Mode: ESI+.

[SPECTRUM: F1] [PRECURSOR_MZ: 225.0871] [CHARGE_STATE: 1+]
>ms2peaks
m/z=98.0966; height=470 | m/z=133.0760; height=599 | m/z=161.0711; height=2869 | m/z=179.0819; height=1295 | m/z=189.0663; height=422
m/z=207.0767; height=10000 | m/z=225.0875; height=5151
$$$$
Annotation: C10H13N2O4+; most likely C10H12N2O4 as [M+H]+. No structure assigned. Retention 174 s.
Peak formulas, by exact mass: 225.0875 = C10H13N2O4+ precursor; 207.0767 = C10H11N2O3+ (H2O lost); 189.0663 = C10H9N2O2+ (2 H2O lost); 179.0819 = C9H11N2O2+ (CH2O2 lost); 161.0711 = C9H9N2O+ (CH2O2 + H2O lost); 133.0760 = C8H9N2+ (C2H4O4 lost)

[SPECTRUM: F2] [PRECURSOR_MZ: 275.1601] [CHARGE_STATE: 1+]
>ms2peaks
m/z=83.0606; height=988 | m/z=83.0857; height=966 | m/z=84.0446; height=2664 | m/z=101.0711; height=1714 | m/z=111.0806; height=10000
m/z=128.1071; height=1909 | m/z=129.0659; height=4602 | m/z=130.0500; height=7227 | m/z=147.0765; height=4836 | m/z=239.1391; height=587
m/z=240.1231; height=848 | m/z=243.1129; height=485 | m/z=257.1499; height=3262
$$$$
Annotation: C12H23N2O5+; most likely C12H22N2O5 as [M+H]+. No structure assigned. Likely class: Carboxylic acids and derivatives. Retention 175 s.
Candidates for C12H22N2O5 [M+H]+, with the chance of each: 30% N(2)-(3-hydroxy-3-methylhexanoyl)-glutamine, CCCC(C)(O)CC(=O)NC(CCC(N)=O)C(=O)O; 3% 5-amino-2-(3-hydroxyheptanoylamino)-5-oxopentanoic acid, CCCCC(O)CC(=O)NC(CCC(N)=O)C(=O)O (in silico); 67% none of these
Peak formulas, by exact mass: 257.1499 = C12H21N2O4+ (H2O lost); 240.1231 = C12H18NO4+ (H2O + NH3 lost); 239.1391 = C12H19N2O3+ (2 H2O lost); 147.0765 = C5H11N2O3+; 130.0500 = C5H8NO3+; 129.0659 = C5H9N2O2+; 128.1071 = C7H14NO+; 111.0806 = C7H11O+; 101.0711 = C4H9N2O+; 84.0446 = C4H6NO+; 83.0857 = C6H11+; 83.0606 = C4H7N2+

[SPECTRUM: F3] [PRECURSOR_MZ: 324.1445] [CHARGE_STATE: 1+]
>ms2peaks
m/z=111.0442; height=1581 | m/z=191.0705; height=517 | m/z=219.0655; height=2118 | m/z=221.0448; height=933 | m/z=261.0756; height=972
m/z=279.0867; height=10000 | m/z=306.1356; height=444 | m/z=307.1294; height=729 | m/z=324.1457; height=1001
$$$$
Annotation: Tentative composition C16H22NO6+. Retention 176 s.
Peak formulas, by exact mass: 324.1457 = C16H22NO6+ precursor; 279.0867 = C14H15O6+ (C2H7N lost); 261.0756 = C14H13O5+ (C2H9NO lost); 221.0448 = C11H9O5+; 219.0655 = C12H11O4+; 191.0705 = C11H11O3+; 111.0442 = C6H7O2+

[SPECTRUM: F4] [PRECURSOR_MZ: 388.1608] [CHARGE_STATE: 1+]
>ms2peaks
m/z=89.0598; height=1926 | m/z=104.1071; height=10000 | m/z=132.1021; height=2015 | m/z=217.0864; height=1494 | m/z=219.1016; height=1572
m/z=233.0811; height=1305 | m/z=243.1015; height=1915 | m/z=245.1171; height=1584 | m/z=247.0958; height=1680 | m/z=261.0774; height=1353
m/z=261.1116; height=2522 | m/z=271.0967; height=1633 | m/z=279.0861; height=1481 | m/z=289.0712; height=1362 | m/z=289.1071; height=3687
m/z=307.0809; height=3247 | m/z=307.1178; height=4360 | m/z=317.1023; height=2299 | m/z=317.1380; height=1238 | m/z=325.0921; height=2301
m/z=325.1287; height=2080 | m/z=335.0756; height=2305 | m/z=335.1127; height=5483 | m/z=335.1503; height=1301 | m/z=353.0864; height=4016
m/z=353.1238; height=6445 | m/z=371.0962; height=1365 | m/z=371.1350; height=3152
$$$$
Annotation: The ion is C17H26NO9+. Retention 178 s.
Peak formulas, by exact mass: 371.1350 = C17H23O9+ (NH3 lost); 353.1238 = C17H21O8+ (H2O + NH3 lost); 335.1127 = C17H19O7+ (2 H2O + NH3 lost); 325.1287 = C16H21O7+ (CH5NO2 lost); 325.0921 = C15H17O8+ (C2H9NO lost); 317.1023 = C17H17O6+ (H9NO3 lost); 307.1178 = C16H19O6+ (CH7NO3 lost); 307.0809 = C15H15O7+ (C2H11NO2 lost); 289.1071 = C16H17O5+ (CH9NO4 lost); 289.0712 = C15H13O6+ (C2H13NO3 lost); 279.0861 = C14H15O6+; 271.0967 = C16H15O4+; 261.1116 = C15H17O4+; 247.0958 = C14H15O4+; 245.1171 = C15H17O3+; 243.1015 = C15H15O3+; 219.1016 = C13H15O3+; 89.0598 = C4H9O2+

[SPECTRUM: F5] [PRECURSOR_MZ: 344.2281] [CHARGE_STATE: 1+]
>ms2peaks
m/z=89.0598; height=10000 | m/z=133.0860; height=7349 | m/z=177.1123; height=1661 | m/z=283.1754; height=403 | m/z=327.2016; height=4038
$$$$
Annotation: Best structure, with high confidence: heptaethylene glycol, OCCOCCOCCOCCOCCOCCOCCO (C14H30O8, [M+NH4]+). Likely class: Organooxygen compounds. Retention 178 s.
Candidates for C14H30O8 [M+NH4]+, with the chance of each: 96% heptaethylene glycol, OCCOCCOCCOCCOCCOCCOCCO; 4% none of these
Peak formulas, by exact mass: 327.2016 = C14H31O8+ (NH3 lost); 283.1754 = C12H27O7+ (C2H7NO lost); 177.1123 = C8H17O4+; 133.0860 = C6H13O3+; 89.0598 = C4H9O2+

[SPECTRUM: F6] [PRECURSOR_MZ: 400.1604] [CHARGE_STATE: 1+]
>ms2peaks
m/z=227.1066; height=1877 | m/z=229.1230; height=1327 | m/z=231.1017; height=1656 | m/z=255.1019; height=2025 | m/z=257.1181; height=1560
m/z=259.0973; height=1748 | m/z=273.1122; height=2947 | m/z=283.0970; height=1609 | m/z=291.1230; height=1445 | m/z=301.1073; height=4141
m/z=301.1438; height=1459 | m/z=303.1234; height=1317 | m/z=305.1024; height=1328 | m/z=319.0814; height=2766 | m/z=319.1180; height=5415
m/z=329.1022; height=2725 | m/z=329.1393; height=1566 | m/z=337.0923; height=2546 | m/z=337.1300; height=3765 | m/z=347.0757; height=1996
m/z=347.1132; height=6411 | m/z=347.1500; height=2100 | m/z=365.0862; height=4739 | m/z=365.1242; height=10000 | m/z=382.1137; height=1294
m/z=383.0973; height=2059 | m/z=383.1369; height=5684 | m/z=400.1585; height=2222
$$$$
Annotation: C18H26NO9+; most likely C18H22O9 as [M+NH4]+. No structure assigned. Retention 178 s.
Peak formulas, by exact mass: 400.1585 = C18H26NO9+ precursor; 365.1242 = C18H21O8+ (H2O + NH3 lost); 347.1132 = C18H19O7+ (2 H2O + NH3 lost); 337.0923 = C16H17O8+ (C2H9NO lost); 329.1022 = C18H17O6+ (H9NO3 lost); 319.1180 = C17H19O6+ (CH7NO3 lost); 319.0814 = C16H15O7+ (C2H11NO2 lost); 305.1024 = C16H17O6+ (C2H9NO3 lost); 303.1234 = C17H19O5+ (CH7NO4 lost); 301.1073 = C17H17O5+ (CH9NO4 lost); 291.1230 = C16H19O5+; 283.0970 = C17H15O4+; 273.1122 = C16H17O4+; 259.0973 = C15H15O4+; 257.1181 = C16H17O3+; 255.1019 = C16H15O3+; 231.1017 = C14H15O3+; 229.1230 = C15H17O2+; 227.1066 = C15H15O2+

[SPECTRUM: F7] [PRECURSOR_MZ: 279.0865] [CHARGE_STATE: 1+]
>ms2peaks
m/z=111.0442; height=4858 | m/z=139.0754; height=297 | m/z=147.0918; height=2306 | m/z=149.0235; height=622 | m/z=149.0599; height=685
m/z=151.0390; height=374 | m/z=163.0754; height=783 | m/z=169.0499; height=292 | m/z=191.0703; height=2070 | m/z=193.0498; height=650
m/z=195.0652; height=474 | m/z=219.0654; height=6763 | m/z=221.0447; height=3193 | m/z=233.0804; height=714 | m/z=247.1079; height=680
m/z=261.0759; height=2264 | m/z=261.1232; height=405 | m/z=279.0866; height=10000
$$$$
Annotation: Tentative composition C14H15O6+. Retention 179 s.
Peak formulas, by exact mass: 279.0866 = C14H15O6+ precursor; 261.0759 = C14H13O5+ (H2O lost); 233.0804 = C13H13O4+ (CH2O2 lost); 221.0447 = C11H9O5+ (C3H6O lost); 219.0654 = C12H11O4+ (C2H4O2 lost); 195.0652 = C10H11O4+ (C4H4O2 lost); 193.0498 = C10H9O4+ (C4H6O2 lost); 191.0703 = C11H11O3+ (C3H4O3 lost); 169.0499 = C8H9O4+; 163.0754 = C10H11O2+; 151.0390 = C8H7O3+; 149.0599 = C9H9O2+; 149.0235 = C8H5O3+; 139.0754 = C8H11O2+; 111.0442 = C6H7O2+

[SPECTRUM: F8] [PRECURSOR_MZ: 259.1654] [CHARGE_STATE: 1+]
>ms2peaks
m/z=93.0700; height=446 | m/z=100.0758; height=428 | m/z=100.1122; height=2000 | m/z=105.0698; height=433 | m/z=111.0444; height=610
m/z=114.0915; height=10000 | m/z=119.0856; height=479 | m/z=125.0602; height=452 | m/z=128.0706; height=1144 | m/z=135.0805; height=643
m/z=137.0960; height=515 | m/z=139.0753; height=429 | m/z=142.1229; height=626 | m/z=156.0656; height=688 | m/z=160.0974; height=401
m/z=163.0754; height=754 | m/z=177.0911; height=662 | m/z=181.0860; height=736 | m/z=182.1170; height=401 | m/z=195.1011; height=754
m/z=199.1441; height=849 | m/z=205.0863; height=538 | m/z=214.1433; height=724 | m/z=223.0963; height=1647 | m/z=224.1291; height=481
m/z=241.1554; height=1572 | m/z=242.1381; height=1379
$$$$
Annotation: C12H23N2O4+; most likely C12H22N2O4 as [M+H]+. No structure assigned. Retention 180 s.
Peak formulas, by exact mass: 242.1381 = C12H20NO4+ (NH3 lost); 241.1554 = C12H21N2O3+ (H2O lost); 224.1291 = C12H18NO3+ (H2O + NH3 lost); 214.1433 = C11H20NO3+ (CH3NO lost); 199.1441 = C10H19N2O2+ (C2H4O2 lost); 195.1011 = C11H15O3+ (CH8N2O lost); 182.1170 = C10H16NO2+ (C2H7NO2 lost); 181.0860 = C10H13O3+ (C2H10N2O lost); 177.0911 = C11H13O2+ (CH10N2O2 lost); 163.0754 = C10H11O2+ (C2H12N2O2 lost); 160.0974 = C7H14NO3+ (C5H9NO lost); 156.0656 = C7H10NO3+; 142.1229 = C8H16NO+; 139.0753 = C8H11O2+; 137.0960 = C9H13O+; 135.0805 = C9H11O+; 128.0706 = C6H10NO2+; 125.0602 = C7H9O2+; 119.0856 = C9H11+; 114.0915 = C6H12NO+; 111.0444 = C6H7O2+; 105.0698 = C8H9+; 100.1122 = C6H14N+; 100.0758 = C5H10NO+; 93.0700 = C7H9+

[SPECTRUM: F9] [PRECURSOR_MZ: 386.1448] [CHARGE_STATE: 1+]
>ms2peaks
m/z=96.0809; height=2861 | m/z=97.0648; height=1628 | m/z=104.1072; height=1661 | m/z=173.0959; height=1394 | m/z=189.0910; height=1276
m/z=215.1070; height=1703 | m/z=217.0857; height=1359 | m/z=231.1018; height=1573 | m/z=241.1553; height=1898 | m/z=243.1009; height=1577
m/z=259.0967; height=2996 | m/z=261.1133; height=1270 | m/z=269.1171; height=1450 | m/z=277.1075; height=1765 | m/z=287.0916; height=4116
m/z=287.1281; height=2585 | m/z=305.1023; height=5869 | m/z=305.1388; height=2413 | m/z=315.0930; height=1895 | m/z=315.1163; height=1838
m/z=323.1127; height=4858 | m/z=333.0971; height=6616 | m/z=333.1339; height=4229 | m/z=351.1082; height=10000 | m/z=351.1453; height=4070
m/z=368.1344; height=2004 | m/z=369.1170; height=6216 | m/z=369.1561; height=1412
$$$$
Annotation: The ion is C17H24NO9+. Retention 180 s.
Peak formulas, by exact mass: 368.1344 = C17H22NO8+ (H2O lost); 351.1082 = C17H19O8+ (H2O + NH3 lost); 333.0971 = C17H17O7+ (2 H2O + NH3 lost); 323.1127 = C16H19O7+ (CH5NO2 lost); 305.1023 = C16H17O6+ (CH7NO3 lost); 287.0916 = C16H15O5+ (CH9NO4 lost); 277.1075 = C15H17O5+; 261.1133 = C15H17O4+; 259.0967 = C15H15O4+; 243.1009 = C15H15O3+; 231.1018 = C14H15O3+; 217.0857 = C13H13O3+; 215.1070 = C14H15O2+; 189.0910 = C12H13O2+; 173.0959 = C12H13O+; 97.0648 = C6H9O+

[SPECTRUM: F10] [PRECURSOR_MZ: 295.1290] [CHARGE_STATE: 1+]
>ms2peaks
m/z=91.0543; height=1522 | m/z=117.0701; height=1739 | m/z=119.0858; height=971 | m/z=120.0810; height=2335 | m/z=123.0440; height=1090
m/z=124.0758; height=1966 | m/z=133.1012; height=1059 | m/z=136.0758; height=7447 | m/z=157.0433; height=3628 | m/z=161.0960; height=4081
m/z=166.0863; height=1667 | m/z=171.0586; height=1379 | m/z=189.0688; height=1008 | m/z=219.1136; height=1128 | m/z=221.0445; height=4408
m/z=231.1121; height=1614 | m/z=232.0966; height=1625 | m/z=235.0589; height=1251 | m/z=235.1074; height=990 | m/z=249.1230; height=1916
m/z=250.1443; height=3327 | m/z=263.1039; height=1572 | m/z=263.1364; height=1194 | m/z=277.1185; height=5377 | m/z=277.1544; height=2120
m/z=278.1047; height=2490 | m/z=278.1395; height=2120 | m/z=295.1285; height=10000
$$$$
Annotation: The ion is C14H19N2O5+. Retention 181 s.
Peak formulas, by exact mass: 295.1285 = C14H19N2O5+ precursor; 277.1185 = C14H17N2O4+ (H2O lost); 249.1230 = C13H17N2O3+ (CH2O2 lost); 235.1074 = C12H15N2O3+ (C2H4O2 lost); 232.0966 = C13H14NO3+ (CH5NO2 lost); 231.1121 = C13H15N2O2+ (CH2O2 + H2O lost); 221.0445 = C11H9O5+ (C3H10N2 lost); 219.1136 = C12H15N2O2+ (C2H4O3 lost); 166.0863 = C9H12NO2+; 161.0960 = C11H13O+; 136.0758 = C8H10NO+; 133.1012 = C10H13+; 124.0758 = C7H10NO+; 123.0440 = C7H7O2+; 120.0810 = C8H10N+; 119.0858 = C9H11+; 117.0701 = C9H9+; 91.0543 = C7H7+

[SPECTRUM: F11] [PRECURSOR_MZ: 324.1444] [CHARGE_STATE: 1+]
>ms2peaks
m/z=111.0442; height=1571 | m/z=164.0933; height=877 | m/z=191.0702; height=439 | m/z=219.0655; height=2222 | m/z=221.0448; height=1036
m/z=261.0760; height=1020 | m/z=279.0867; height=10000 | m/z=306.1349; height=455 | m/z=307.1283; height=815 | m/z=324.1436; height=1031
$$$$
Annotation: Tentative composition C16H22NO6+. Retention 182 s.
Peak formulas, by exact mass: 324.1436 = C16H22NO6+ precursor; 279.0867 = C14H15O6+ (C2H7N lost); 261.0760 = C14H13O5+ (C2H9NO lost); 221.0448 = C11H9O5+; 219.0655 = C12H11O4+; 191.0702 = C11H11O3+; 111.0442 = C6H7O2+

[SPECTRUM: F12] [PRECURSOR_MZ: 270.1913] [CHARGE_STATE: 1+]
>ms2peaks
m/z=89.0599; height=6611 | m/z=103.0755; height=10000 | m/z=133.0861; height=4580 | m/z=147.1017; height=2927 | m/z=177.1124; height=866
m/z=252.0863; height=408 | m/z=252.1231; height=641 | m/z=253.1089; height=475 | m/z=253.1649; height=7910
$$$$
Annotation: Best structure, with high confidence: 2,5,8,11,14-Pentaoxahexadecan-16-ol, COCCOCCOCCOCCOCCO (C11H24O6, [M+NH4]+). Likely class: Organooxygen compounds. Retention 183 s.
Candidates for C11H24O6 [M+NH4]+, with the chance of each: 94% 2,5,8,11,14-Pentaoxahexadecan-16-ol, COCCOCCOCCOCCOCCO; 6% none of these
Peak formulas, by exact mass: 253.1649 = C11H25O6+ (NH3 lost); 177.1124 = C8H17O4+ (C3H11NO2 lost); 147.1017 = C7H15O3+; 133.0861 = C6H13O3+; 103.0755 = C5H11O2+; 89.0599 = C4H9O2+

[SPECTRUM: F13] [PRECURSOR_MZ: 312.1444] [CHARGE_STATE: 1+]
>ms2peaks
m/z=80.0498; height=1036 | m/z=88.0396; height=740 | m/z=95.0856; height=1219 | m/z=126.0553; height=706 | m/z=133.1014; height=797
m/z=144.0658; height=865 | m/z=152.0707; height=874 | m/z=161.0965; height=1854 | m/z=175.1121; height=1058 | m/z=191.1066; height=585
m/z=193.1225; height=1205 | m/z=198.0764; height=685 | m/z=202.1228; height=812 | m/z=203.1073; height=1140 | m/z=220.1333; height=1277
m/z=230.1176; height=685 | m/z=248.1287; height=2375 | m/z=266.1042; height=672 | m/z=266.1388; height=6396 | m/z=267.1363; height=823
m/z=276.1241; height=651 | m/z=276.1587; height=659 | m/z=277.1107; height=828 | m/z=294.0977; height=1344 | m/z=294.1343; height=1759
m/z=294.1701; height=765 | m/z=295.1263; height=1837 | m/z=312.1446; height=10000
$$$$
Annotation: C15H22NO6+; most likely C15H21NO6 as [M+H]+. No structure assigned. Retention 183 s.
Candidates for C15H21NO6 [M+H]+, with the chance of each: 11% Domoic acid, CC(=CC=CC(C)C(=O)O)C1CNC(C(=O)O)C1CC(=O)O; 89% none of these
Peak formulas, by exact mass: 312.1446 = C15H22NO6+ precursor; 294.1343 = C15H20NO5+ (H2O lost); 276.1241 = C15H18NO4+ (2 H2O lost); 266.1388 = C14H20NO4+ (CH2O2 lost); 248.1287 = C14H18NO3+ (CH2O2 + H2O lost); 230.1176 = C14H16NO2+ (CH6O4 lost); 220.1333 = C13H18NO2+ (C2H4O4 lost); 203.1073 = C13H15O2+; 202.1228 = C13H16NO+; 198.0764 = C9H12NO4+; 193.1225 = C12H17O2+; 191.1066 = C12H15O2+; 175.1121 = C12H15O+; 161.0965 = C11H13O+; 152.0707 = C8H10NO2+; 144.0658 = C6H10NO3+; 133.1014 = C10H13+; 126.0553 = C6H8NO2+; 95.0856 = C7H11+; 88.0396 = C3H6NO2+; 80.0498 = C5H6N+

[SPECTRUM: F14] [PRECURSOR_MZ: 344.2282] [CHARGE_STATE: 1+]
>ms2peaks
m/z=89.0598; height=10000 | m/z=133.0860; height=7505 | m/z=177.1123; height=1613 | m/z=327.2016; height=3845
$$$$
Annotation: Best structure, with high confidence: heptaethylene glycol, OCCOCCOCCOCCOCCOCCOCCO (C14H30O8, [M+NH4]+). Likely class: Organooxygen compounds. Retention 184 s.
Candidates for C14H30O8 [M+NH4]+, with the chance of each: 96% heptaethylene glycol, OCCOCCOCCOCCOCCOCCOCCO; 4% none of these
Peak formulas, by exact mass: 327.2016 = C14H31O8+ (NH3 lost); 177.1123 = C8H17O4+; 133.0860 = C6H13O3+; 89.0598 = C4H9O2+

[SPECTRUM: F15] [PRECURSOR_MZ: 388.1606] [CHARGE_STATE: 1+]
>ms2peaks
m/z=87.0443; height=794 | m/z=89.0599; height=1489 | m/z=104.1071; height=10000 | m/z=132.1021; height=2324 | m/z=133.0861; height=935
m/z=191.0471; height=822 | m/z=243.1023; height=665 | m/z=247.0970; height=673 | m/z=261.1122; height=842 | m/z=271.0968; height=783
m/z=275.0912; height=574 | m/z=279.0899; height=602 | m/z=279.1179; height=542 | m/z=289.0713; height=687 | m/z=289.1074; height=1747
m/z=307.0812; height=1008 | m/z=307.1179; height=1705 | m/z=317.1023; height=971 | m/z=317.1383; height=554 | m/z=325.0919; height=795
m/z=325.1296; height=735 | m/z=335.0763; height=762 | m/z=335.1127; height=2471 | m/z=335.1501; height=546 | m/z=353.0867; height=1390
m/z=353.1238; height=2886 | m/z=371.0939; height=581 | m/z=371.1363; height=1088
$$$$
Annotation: The ion is C17H26NO9+. Retention 185 s.
Peak formulas, by exact mass: 353.1238 = C17H21O8+ (H2O + NH3 lost); 335.1127 = C17H19O7+ (2 H2O + NH3 lost); 325.0919 = C15H17O8+ (C2H9NO lost); 317.1023 = C17H17O6+ (H9NO3 lost); 307.1179 = C16H19O6+ (CH7NO3 lost); 307.0812 = C15H15O7+ (C2H11NO2 lost); 289.1074 = C16H17O5+ (CH9NO4 lost); 289.0713 = C15H13O6+ (C2H13NO3 lost); 275.0912 = C15H15O5+; 271.0968 = C16H15O4+; 261.1122 = C15H17O4+; 247.0970 = C14H15O4+; 243.1023 = C15H15O3+; 133.0861 = C6H13O3+; 89.0599 = C4H9O2+; 87.0443 = C4H7O2+

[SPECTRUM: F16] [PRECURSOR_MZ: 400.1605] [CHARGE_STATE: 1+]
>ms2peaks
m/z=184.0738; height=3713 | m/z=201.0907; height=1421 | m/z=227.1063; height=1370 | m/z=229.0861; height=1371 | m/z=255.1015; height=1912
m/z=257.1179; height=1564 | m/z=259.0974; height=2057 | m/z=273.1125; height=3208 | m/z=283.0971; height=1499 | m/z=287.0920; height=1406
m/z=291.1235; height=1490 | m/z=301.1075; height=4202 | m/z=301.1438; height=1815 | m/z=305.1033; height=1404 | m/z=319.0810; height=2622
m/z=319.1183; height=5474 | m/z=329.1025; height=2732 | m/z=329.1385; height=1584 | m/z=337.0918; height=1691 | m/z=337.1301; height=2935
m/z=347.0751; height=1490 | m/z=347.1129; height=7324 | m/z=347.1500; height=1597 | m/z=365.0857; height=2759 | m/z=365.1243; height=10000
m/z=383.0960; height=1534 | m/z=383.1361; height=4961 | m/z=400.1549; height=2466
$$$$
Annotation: Formula only (level 4): ion C18H26NO9+; adduct uncertain. Retention 185 s.
Peak formulas, by exact mass: 365.1243 = C18H21O8+ (H2O + NH3 lost); 347.1129 = C18H19O7+ (2 H2O + NH3 lost); 337.0918 = C16H17O8+ (C2H9NO lost); 329.1025 = C18H17O6+ (H9NO3 lost); 319.1183 = C17H19O6+ (CH7NO3 lost); 319.0810 = C16H15O7+ (C2H11NO2 lost); 301.1075 = C17H17O5+ (CH9NO4 lost); 291.1235 = C16H19O5+; 287.0920 = C16H15O5+; 283.0971 = C17H15O4+; 273.1125 = C16H17O4+; 259.0974 = C15H15O4+; 257.1179 = C16H17O3+; 255.1015 = C16H15O3+; 227.1063 = C15H15O2+; 201.0907 = C13H13O2+; 184.0738 = C9H12O4+•

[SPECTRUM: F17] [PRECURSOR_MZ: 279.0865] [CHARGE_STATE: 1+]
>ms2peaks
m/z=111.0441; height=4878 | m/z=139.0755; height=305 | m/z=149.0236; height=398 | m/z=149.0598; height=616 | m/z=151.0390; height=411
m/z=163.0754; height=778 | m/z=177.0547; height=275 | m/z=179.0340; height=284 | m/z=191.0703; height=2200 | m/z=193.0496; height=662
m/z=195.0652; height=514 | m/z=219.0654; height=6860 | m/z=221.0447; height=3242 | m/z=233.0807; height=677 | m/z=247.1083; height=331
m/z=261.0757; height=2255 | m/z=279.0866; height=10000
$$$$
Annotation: The ion is C14H15O6+. Retention 186 s.
Peak formulas, by exact mass: 279.0866 = C14H15O6+ precursor; 261.0757 = C14H13O5+ (H2O lost); 233.0807 = C13H13O4+ (CH2O2 lost); 221.0447 = C11H9O5+ (C3H6O lost); 219.0654 = C12H11O4+ (C2H4O2 lost); 195.0652 = C10H11O4+ (C4H4O2 lost); 193.0496 = C10H9O4+ (C4H6O2 lost); 191.0703 = C11H11O3+ (C3H4O3 lost); 179.0340 = C9H7O4+; 177.0547 = C10H9O3+; 163.0754 = C10H11O2+; 151.0390 = C8H7O3+; 149.0598 = C9H9O2+; 149.0236 = C8H5O3+; 139.0755 = C8H11O2+; 111.0441 = C6H7O2+

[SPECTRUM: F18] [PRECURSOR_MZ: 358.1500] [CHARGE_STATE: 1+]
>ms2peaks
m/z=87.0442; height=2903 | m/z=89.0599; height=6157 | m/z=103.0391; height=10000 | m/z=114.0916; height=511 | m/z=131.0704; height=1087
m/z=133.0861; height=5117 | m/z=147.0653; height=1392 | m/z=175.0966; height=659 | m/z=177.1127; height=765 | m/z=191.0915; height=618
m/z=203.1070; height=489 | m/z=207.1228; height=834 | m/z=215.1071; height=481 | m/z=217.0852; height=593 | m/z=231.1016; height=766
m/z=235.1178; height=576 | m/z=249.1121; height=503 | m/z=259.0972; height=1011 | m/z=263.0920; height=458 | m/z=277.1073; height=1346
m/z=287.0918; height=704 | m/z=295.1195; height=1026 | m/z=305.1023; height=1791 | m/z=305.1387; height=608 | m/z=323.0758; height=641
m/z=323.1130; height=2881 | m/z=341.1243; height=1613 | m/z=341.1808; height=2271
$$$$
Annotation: The ion is C16H24NO8+. Retention 186 s.
Peak formulas, by exact mass: 341.1243 = C16H21O8+ (NH3 lost); 323.1130 = C16H19O7+ (H2O + NH3 lost); 305.1023 = C16H17O6+ (2 H2O + NH3 lost); 287.0918 = C16H15O5+ (H9NO3 lost); 277.1073 = C15H17O5+ (CH7NO3 lost); 263.0920 = C14H15O5+ (C2H9NO3 lost); 259.0972 = C15H15O4+ (CH9NO4 lost); 249.1121 = C14H17O4+; 235.1178 = C10H19O6+; 231.1016 = C14H15O3+; 217.0852 = C13H13O3+; 215.1071 = C14H15O2+; 207.1228 = C9H19O5+; 203.1070 = C13H15O2+; 191.0915 = C8H15O5+; 177.1127 = C8H17O4+; 175.0966 = C8H15O4+; 147.0653 = C6H11O4+; 133.0861 = C6H13O3+; 131.0704 = C6H11O3+; 103.0391 = C4H7O3+; 89.0599 = C4H9O2+; 87.0442 = C4H7O2+

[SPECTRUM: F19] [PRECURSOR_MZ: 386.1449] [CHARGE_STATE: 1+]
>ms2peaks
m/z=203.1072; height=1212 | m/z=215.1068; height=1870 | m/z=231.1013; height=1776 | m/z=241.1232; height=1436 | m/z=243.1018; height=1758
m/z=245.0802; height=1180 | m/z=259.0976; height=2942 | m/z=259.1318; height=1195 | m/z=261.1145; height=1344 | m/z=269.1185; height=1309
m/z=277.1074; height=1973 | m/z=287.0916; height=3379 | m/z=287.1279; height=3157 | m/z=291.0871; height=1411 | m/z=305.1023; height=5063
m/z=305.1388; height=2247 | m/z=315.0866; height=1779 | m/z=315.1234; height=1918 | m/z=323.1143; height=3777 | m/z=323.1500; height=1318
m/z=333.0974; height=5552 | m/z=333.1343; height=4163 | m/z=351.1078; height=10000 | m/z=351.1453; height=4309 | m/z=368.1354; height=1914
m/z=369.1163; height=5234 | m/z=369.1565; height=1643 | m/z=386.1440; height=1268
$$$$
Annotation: C17H24NO9+; most likely C17H20O9 as [M+NH4]+. No structure assigned. Retention 187 s.
Peak formulas, by exact mass: 386.1440 = C17H24NO9+ precursor; 368.1354 = C17H22NO8+ (H2O lost); 351.1078 = C17H19O8+ (H2O + NH3 lost); 333.0974 = C17H17O7+ (2 H2O + NH3 lost); 315.0866 = C17H15O6+ (H9NO3 lost); 305.1023 = C16H17O6+ (CH7NO3 lost); 291.0871 = C15H15O6+ (C2H9NO3 lost); 287.0916 = C16H15O5+ (CH9NO4 lost); 277.1074 = C15H17O5+; 259.0976 = C15H15O4+; 245.0802 = C14H13O4+; 243.1018 = C15H15O3+; 241.1232 = C16H17O2+; 231.1013 = C14H15O3+; 215.1068 = C14H15O2+; 203.1072 = C13H15O2+

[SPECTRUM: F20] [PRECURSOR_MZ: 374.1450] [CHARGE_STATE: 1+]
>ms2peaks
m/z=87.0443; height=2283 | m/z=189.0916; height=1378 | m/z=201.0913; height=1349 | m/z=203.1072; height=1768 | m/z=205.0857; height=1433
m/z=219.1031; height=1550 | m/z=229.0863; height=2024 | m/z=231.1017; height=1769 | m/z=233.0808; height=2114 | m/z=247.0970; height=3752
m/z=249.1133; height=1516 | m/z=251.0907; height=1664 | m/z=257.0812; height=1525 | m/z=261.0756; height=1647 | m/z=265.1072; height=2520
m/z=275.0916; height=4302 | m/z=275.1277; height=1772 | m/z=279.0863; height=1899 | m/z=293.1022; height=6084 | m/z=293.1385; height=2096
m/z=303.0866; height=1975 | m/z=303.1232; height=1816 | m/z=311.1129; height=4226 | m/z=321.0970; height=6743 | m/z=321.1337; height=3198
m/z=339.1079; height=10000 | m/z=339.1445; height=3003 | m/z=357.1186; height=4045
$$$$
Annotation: The ion is C16H24NO9+. Retention 187 s.
Peak formulas, by exact mass: 357.1186 = C16H21O9+ (NH3 lost); 339.1079 = C16H19O8+ (H2O + NH3 lost); 321.0970 = C16H17O7+ (2 H2O + NH3 lost); 311.1129 = C15H19O7+ (CH5NO2 lost); 303.0866 = C16H15O6+ (H9NO3 lost); 293.1022 = C15H17O6+ (CH7NO3 lost); 279.0863 = C14H15O6+ (C2H9NO3 lost); 275.0916 = C15H15O5+ (CH9NO4 lost); 265.1072 = C14H17O5+; 261.0756 = C14H13O5+; 257.0812 = C15H13O4+; 251.0907 = C13H15O5+; 249.1133 = C14H17O4+; 247.0970 = C14H15O4+; 233.0808 = C13H13O4+; 231.1017 = C14H15O3+; 229.0863 = C14H13O3+; 205.0857 = C12H13O3+; 203.1072 = C13H15O2+; 201.0913 = C13H13O2+; 189.0916 = C12H13O2+; 87.0443 = C4H7O2+

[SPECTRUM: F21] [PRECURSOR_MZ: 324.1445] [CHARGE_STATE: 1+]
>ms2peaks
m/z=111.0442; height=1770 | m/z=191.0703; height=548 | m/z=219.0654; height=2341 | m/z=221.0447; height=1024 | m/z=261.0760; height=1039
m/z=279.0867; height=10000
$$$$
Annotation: Tentative composition C16H22NO6+. Retention 188 s.
Peak formulas, by exact mass: 279.0867 = C14H15O6+ (C2H7N lost); 261.0760 = C14H13O5+ (C2H9NO lost); 221.0447 = C11H9O5+; 219.0654 = C12H11O4+; 191.0703 = C11H11O3+; 111.0442 = C6H7O2+

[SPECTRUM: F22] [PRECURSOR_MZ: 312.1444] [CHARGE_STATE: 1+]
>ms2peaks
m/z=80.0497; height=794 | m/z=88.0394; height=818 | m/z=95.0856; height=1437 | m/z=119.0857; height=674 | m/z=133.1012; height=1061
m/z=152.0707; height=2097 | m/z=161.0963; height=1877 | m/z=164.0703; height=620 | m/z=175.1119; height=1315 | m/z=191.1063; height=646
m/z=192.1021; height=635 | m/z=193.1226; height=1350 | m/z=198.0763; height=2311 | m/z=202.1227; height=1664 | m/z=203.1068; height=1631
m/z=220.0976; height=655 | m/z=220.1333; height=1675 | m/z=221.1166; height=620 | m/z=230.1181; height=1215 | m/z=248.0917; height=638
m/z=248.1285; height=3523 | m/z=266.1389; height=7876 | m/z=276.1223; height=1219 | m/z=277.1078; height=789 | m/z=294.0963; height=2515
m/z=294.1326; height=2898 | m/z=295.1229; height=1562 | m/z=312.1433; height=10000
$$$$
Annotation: C15H22NO6+; most likely C15H21NO6 as [M+H]+. No structure assigned. Retention 189 s.
Candidates for C15H21NO6 [M+H]+, with the chance of each: 11% Domoic acid, CC(=CC=CC(C)C(=O)O)C1CNC(C(=O)O)C1CC(=O)O; 89% none of these
Peak formulas, by exact mass: 312.1433 = C15H22NO6+ precursor; 277.1078 = C15H17O5+ (H2O + NH3 lost); 266.1389 = C14H20NO4+ (CH2O2 lost); 248.1285 = C14H18NO3+ (CH2O2 + H2O lost); 248.0917 = C13H14NO4+ (C2H8O2 lost); 230.1181 = C14H16NO2+ (CH6O4 lost); 221.1166 = C13H17O3+ (C2H5NO3 lost); 220.1333 = C13H18NO2+ (C2H4O4 lost); 220.0976 = C12H14NO3+ (C3H8O3 lost); 203.1068 = C13H15O2+; 202.1227 = C13H16NO+; 198.0763 = C9H12NO4+; 193.1226 = C12H17O2+; 192.1021 = C11H14NO2+; 191.1063 = C12H15O2+; 175.1119 = C12H15O+; 164.0703 = C9H10NO2+; 161.0963 = C11H13O+; 152.0707 = C8H10NO2+; 133.1012 = C10H13+; 119.0857 = C9H11+; 95.0856 = C7H11+; 88.0394 = C3H6NO2+; 80.0497 = C5H6N+

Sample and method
Source given for the study: Ocean Environmental Samples
MS platform: Q Exactive
Method: Q Exactive
Title: 220420 EcoHABMBARI0421 EnvMetabOrbi
Repository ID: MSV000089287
